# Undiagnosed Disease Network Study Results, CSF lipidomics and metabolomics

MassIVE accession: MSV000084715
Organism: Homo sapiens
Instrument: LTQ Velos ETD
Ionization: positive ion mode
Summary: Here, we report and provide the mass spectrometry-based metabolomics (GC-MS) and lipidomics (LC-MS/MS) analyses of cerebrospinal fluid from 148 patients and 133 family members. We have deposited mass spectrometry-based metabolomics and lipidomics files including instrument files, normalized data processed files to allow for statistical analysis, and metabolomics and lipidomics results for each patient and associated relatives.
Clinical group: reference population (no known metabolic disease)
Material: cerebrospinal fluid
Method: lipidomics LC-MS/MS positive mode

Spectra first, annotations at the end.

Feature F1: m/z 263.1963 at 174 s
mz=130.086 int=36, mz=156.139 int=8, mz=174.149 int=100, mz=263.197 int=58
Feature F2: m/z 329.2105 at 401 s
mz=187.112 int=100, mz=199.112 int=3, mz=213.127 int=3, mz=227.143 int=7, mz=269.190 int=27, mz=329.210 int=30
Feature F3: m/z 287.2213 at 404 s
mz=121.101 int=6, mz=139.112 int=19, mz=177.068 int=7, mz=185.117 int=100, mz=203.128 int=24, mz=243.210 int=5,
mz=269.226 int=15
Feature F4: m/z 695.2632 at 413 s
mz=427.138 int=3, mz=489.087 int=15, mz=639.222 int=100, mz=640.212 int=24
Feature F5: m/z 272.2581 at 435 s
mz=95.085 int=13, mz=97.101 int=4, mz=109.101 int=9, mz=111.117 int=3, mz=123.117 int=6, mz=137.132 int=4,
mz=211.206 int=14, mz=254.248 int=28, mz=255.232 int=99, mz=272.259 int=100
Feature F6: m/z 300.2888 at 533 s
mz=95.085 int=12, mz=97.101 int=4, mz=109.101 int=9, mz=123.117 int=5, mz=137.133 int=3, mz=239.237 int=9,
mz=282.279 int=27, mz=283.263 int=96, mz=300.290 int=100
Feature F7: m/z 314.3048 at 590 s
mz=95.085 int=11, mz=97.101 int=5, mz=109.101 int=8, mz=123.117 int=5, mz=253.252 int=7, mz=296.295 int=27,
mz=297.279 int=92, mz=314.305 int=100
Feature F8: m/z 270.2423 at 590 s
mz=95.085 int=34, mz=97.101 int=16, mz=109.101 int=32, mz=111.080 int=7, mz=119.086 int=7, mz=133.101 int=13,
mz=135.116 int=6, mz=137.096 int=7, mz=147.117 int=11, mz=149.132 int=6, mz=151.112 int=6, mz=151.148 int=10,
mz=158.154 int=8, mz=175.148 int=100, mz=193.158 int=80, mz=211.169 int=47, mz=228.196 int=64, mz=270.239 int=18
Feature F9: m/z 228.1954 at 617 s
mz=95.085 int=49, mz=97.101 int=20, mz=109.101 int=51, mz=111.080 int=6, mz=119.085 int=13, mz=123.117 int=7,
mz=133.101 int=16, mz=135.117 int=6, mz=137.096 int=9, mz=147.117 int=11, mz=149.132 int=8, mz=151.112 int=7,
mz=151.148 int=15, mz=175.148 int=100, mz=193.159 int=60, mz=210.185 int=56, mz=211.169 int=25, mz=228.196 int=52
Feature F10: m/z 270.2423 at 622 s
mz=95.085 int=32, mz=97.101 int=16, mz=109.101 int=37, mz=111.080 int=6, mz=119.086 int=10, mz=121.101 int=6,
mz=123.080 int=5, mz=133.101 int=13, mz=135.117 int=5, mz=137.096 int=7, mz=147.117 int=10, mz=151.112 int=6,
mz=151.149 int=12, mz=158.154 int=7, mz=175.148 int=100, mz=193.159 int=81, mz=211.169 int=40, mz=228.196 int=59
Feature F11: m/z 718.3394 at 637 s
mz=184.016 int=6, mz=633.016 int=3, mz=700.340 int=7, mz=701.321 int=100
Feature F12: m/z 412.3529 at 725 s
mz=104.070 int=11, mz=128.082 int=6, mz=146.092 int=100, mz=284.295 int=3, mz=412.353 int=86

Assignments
F1 (263.1963): Likely formula C12H26N2O4 ([M+H]+, ion C12H27N2O4+).
Peak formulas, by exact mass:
- 130.086: C6H12NO2+
- 156.139: C9H18NO+
- 174.149: C9H20NO2+ (loss of C3H7NO2)
- 263.197: C12H27N2O4+ (precursor)
F2 (329.2105): The ion is C21H29O3+.
Peak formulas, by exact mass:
- 187.112: C13H15O+
- 227.143: C16H19O+
- 269.190: C19H25O+ (loss of C2H4O2)
- 329.210: C21H29O3+ (precursor)
F3 (287.2213): Likely formula C16H30O4 ([M+H]+, ion C16H31O4+).
Chance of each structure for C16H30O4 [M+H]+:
- Diisopropyl sebacate, CC(C)OC(=O)CCCCCCCCC(=O)OC(C)C, p=24%
- none of these, p=76%
Peak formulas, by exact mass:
- 121.101: C9H13+
- 139.112: C9H15O+
- 185.117: C10H17O3+
- 203.128: C10H19O4+ (loss of C6H12)
F4 (695.2632): Not annotated.
F5 (272.2581): Formula C16H33NO2, ion [M+H]+. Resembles Myristoyl Ethanolamide (CCCCCCCCCCCCCC(=O)NCCO) but not peak for peak; possibly an isomer. In shorthand, NAE 14:0. Chain isomers are possible. Belongs to Organonitrogen compounds.
Peak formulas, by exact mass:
- 95.085: C7H11+
- 97.101: C7H13+
- 109.101: C8H13+
- 111.117: C8H15+
- 123.117: C9H15+
- 211.206: C14H27O+ (loss of C2H7NO)
- 254.248: C16H32NO+ (loss of H2O)
- 255.232: C16H31O2+ (loss of NH3)
- 272.259: C16H34NO2+ (precursor)
F6 (300.2888): The ion is C18H38NO2+.
Peak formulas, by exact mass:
- 95.085: C7H11+
- 109.101: C8H13+
- 123.117: C9H15+
- 239.237: C16H31O+ (loss of C2H7NO)
- 282.279: C18H36NO+ (loss of H2O)
- 283.263: C18H35O2+ (loss of NH3)
- 300.290: C18H38NO2+ (precursor)
F7 (314.3048): Heptadecanoyl Ethanolamide, C19H39NO2, [M+H]+, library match (level 2). SMILES CCCCCCCCCCCCCCCCC(=O)NCCO The spectrum does not place double bonds or branches.
Peak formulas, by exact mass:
- 95.085: C7H11+
- 97.101: C7H13+
- 109.101: C8H13+
- 123.117: C9H15+
- 253.252: C17H33O+ (loss of C2H7NO)
- 296.295: C19H38NO+ (loss of H2O)
- 297.279: C19H37O2+ (loss of NH3)
- 314.305: C19H40NO2+ (precursor)
F8 (270.2423): The ion is C16H32NO2+.
Peak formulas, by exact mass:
- 95.085: C7H11+
- 97.101: C7H13+
- 109.101: C8H13+
- 111.080: C7H11O+
- 119.086: C9H11+
- 133.101: C10H13+
- 135.116: C10H15+
- 137.096: C9H13O+
- 147.117: C11H15+
- 151.148: C11H19+
- 158.154: C9H20NO+
- 175.148: C13H19+ (loss of C3H13NO2)
- 193.158: C13H21O+ (loss of C3H11NO)
- 211.169: C13H23O2+ (loss of C3H9N)
- 228.196: C13H26NO2+ (loss of C3H6)
F9 (228.1954): The ion is C13H26NO2+. Class: Fatty Acyls.
Peak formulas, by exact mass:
- 95.085: C7H11+
- 97.101: C7H13+
- 109.101: C8H13+
- 111.080: C7H11O+
- 119.085: C9H11+
- 123.117: C9H15+
- 133.101: C10H13+ (loss of C3H13NO2)
- 135.117: C10H15+ (loss of C3H11NO2)
- 147.117: C11H15+ (loss of C2H11NO2)
- 149.132: C11H17+ (loss of C2H9NO2)
- 151.112: C10H15O+ (loss of C3H11NO)
- 151.148: C11H19+ (loss of C2H7NO2)
- 175.148: C13H19+ (loss of 2 H2O + NH3)
- 193.159: C13H21O+ (loss of H2O + NH3)
- 210.185: C13H24NO+ (loss of H2O)
- 211.169: C13H23O2+ (loss of NH3)
- 228.196: C13H26NO2+ (precursor)
F10 (270.2423): The ion is C16H32NO2+.
Peak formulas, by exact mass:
- 95.085: C7H11+
- 97.101: C7H13+
- 109.101: C8H13+
- 111.080: C7H11O+
- 119.086: C9H11+
- 121.101: C9H13+
- 123.080: C8H11O+
- 133.101: C10H13+
- 135.117: C10H15+
- 137.096: C9H13O+
- 147.117: C11H15+
- 151.149: C11H19+
- 158.154: C9H20NO+
- 175.148: C13H19+ (loss of C3H13NO2)
- 193.159: C13H21O+ (loss of C3H11NO)
- 211.169: C13H23O2+ (loss of C3H9N)
- 228.196: C13H26NO2+ (loss of C3H6)
F11 (718.3394): No annotation.
F12 (412.3529): Likely formula C23H45N3O3 ([M+H]+, ion C23H46N3O3+).
Chance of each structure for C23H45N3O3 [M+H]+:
- CCCCCCCCCCCCCCCCCC(=O)NC(=N)N(C)CC(=O)OC (in silico), p=13%
- CCCCCCCCCCCCCCCCCC(=O)N(CCCC(=O)O)C(=N)N (in silico), p=3%
- none of these, p=84%
Peak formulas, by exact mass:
- 104.070: C4H10NO2+
- 128.082: C5H10N3O+
- 146.092: C5H12N3O2+
- 412.353: C23H46N3O3+ (precursor)
